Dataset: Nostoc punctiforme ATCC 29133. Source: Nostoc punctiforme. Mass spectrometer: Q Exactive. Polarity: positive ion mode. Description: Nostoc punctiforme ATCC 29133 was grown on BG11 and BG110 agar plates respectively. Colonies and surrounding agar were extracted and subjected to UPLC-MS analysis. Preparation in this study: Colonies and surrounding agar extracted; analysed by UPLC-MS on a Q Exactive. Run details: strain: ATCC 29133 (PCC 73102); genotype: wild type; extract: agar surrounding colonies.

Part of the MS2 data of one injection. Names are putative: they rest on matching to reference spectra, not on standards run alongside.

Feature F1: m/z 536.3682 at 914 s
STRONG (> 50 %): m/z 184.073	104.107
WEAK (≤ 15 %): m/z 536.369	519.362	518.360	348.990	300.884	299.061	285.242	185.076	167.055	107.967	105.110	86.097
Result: LPC 19:1, C27H54NO7P, [M+H]+; lysophosphatidylcholine by its class-specific fragments.
Fragment ions: 104.107: C5H14NO+ | 184.073: C9H12O4+• | 518.360: C27H53NO6P+ loss of H2O | 536.369: C27H55NO7P+ precursor

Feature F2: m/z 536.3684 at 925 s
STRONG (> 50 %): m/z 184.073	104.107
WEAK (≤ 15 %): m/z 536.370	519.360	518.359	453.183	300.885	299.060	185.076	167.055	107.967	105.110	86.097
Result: Lipid: LPC 19:1 (C27H54NO7P, [M+H]+). The chain is known only by its carbons and double bonds.
Fragment ions: 86.097: C5H12N+ | 104.107: C5H14NO+ | 184.073: C9H12O4+• | 518.359: C27H53NO6P+ loss of H2O | 536.370: C27H55NO7P+ precursor

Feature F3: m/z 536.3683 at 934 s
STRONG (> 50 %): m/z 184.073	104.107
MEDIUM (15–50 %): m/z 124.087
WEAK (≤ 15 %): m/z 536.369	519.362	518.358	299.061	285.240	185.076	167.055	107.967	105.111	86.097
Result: Level 3: LPC 19:1 | C27H54NO7P | [M+H]+.
Fragment ions: 104.107: C5H14NO+ | 184.073: C9H12O4+• | 536.369: C27H55NO7P+ precursor

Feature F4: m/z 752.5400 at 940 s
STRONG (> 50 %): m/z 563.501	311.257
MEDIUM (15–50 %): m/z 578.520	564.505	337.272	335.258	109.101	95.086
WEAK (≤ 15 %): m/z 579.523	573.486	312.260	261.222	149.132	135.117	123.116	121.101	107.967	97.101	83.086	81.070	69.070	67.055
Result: Level 3: PG 33:1 | C39H75O10P | [M+NH4]+.
Fragment ions: 67.055: C5H7+ | 69.070: C5H9+ | 81.070: C6H9+ | 83.086: C6H11+ | 95.086: C7H11+ | 97.101: C7H13+ | 109.101: C8H13+ | 121.101: C9H13+ | 123.116: C9H15+ | 135.117: C10H15+ | 149.132: C11H17+ | 261.222: C18H29O+ | 335.258: C21H35O3+

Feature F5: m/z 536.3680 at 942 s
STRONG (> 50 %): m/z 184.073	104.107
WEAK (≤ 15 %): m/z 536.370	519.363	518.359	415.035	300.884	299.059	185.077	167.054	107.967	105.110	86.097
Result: [M+H]+ of LPC 19:1, C27H54NO7P (rule-based lipid annotation). The chain is known only by its carbons and double bonds.
Fragment ions: 104.107: C5H14NO+ | 184.073: C9H12O4+• | 536.370: C27H55NO7P+ precursor

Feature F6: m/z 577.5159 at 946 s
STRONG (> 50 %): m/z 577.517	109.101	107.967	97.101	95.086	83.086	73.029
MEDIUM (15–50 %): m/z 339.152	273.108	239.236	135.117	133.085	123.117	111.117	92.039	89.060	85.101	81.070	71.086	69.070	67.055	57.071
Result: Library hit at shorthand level: DG 34:1 | C37H70O5 | [M+H-H2O]+. Sum composition; the individual chains are not resolved.
Fragment ions: 57.071: C4H9+ | 67.055: C5H7+ | 69.070: C5H9+ | 71.086: C5H11+ | 73.029: C3H5O2+ | 81.070: C6H9+ | 83.086: C6H11+ | 85.101: C6H13+ | 95.086: C7H11+ | 97.101: C7H13+ | 109.101: C8H13+ | 111.117: C8H15+ | 123.117: C9H15+ | 135.117: C10H15+ | 577.517: C37H69O4+ precursor

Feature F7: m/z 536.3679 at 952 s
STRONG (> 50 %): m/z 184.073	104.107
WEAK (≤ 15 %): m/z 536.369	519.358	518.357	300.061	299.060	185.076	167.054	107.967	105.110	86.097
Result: Level 3: LPC 19:1 | C27H54NO7P | [M+H]+. The chain is known only by its carbons and double bonds.
Fragment ions: 104.107: C5H14NO+ | 184.073: C9H12O4+• | 536.369: C27H55NO7P+ precursor

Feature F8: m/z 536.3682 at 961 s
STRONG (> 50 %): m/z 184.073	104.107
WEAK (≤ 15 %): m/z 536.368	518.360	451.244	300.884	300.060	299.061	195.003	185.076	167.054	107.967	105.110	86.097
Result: Level 3: LPC 19:1 | C27H54NO7P | [M+H]+.
Fragment ions: 104.107: C5H14NO+ | 184.073: C9H12O4+• | 518.360: C27H53NO6P+ loss of H2O | 536.368: C27H55NO7P+ precursor

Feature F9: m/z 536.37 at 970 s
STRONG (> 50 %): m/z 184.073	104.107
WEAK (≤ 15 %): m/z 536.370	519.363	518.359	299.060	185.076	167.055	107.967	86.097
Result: [M+H]+ of LPC 19:1, C27H54NO7P (rule-based lipid annotation). The chain is known only by its carbons and double bonds.
Fragment ions: 86.097: C5H12N+ | 104.107: C5H14NO+ | 184.073: C9H12O4+• | 536.370: C27H55NO7P+ precursor

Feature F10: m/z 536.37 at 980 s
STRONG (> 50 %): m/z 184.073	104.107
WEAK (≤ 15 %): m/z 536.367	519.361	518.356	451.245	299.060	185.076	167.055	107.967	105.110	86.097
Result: lysophosphatidylcholine; LPC 19:1; C27H54NO7P; [M+H]+. The chain is known only by its carbons and double bonds.
Fragment ions: 104.107: C5H14NO+ | 184.073: C9H12O4+• | 536.367: C27H55NO7P+ precursor

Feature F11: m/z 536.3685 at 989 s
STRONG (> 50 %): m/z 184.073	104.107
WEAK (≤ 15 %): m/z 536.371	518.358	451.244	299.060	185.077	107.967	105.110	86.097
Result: [M+H]+ of LPC 19:1, C27H54NO7P (rule-based lipid annotation).
Fragment ions: 104.107: C5H14NO+ | 184.073: C9H12O4+• | 536.371: C27H55NO7P+ precursor

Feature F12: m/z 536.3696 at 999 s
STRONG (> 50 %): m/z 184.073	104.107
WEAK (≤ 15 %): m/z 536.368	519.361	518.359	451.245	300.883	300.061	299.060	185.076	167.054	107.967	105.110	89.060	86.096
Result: Fragments are those of a lysophosphatidylcholine. Mass fits LPC 19:1, C27H54NO7P, as [M+H]+.
Fragment ions: 104.107: C5H14NO+ | 184.073: C9H12O4+• | 536.368: C27H55NO7P+ precursor

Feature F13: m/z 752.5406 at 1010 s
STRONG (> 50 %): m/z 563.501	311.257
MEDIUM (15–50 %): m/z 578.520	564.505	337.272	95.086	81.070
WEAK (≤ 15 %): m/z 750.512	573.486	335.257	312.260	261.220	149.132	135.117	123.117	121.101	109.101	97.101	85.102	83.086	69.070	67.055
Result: phosphatidylglycerol (or its isomer BMP); PG 33:1; C39H75O10P; [M+NH4]+. Only the total of carbons and double bonds is known.
Fragment ions: 67.055: C5H7+ | 69.070: C5H9+ | 81.070: C6H9+ | 83.086: C6H11+ | 85.102: C6H13+ | 95.086: C7H11+ | 97.101: C7H13+ | 109.101: C8H13+ | 121.101: C9H13+ | 123.117: C9H15+ | 135.117: C10H15+ | 149.132: C11H17+

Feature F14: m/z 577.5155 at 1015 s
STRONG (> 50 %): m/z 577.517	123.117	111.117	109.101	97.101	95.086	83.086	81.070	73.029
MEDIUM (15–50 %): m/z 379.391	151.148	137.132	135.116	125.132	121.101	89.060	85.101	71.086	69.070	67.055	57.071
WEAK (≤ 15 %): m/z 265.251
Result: C37H70O5, seen as [M+H-H2O]+: DG 34:1.
Fragment ions: 57.071: C4H9+ | 67.055: C5H7+ | 69.070: C5H9+ | 71.086: C5H11+ | 73.029: C3H5O2+ | 81.070: C6H9+ | 83.086: C6H11+ | 85.101: C6H13+ | 95.086: C7H11+ | 97.101: C7H13+ | 109.101: C8H13+ | 111.117: C8H15+ | 121.101: C9H13+ | 123.117: C9H15+ | 125.132: C9H17+ | 151.148: C11H19+ | 577.517: C37H69O4+ precursor

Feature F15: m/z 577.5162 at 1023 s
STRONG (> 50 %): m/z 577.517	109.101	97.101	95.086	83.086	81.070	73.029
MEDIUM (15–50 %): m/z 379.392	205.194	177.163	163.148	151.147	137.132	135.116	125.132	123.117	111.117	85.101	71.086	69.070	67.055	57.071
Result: [M+H-H2O]+ of DG 34:1, C37H70O5; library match, given at the level the spectrum supports. Only the total of carbons and double bonds is known.
Fragment ions: 57.071: C4H9+ | 67.055: C5H7+ | 69.070: C5H9+ | 71.086: C5H11+ | 73.029: C3H5O2+ | 81.070: C6H9+ | 83.086: C6H11+ | 85.101: C6H13+ | 95.086: C7H11+ | 97.101: C7H13+ | 109.101: C8H13+ | 111.117: C8H15+ | 123.117: C9H15+ | 125.132: C9H17+ | 135.116: C10H15+ | 137.132: C10H17+ | 577.517: C37H69O4+ precursor

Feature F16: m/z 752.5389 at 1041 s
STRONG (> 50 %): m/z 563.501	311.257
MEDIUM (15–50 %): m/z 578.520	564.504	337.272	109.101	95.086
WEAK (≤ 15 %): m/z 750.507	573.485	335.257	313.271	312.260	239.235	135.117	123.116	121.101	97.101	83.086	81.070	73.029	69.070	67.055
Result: phosphatidylglycerol (or its isomer BMP); PG 33:1; C39H75O10P; [M+NH4]+. Only the total of carbons and double bonds is known.
Fragment ions: 67.055: C5H7+ | 69.070: C5H9+ | 73.029: C3H5O2+ | 81.070: C6H9+ | 83.086: C6H11+ | 95.086: C7H11+ | 97.101: C7H13+ | 109.101: C8H13+ | 121.101: C9H13+ | 123.116: C9H15+ | 135.117: C10H15+
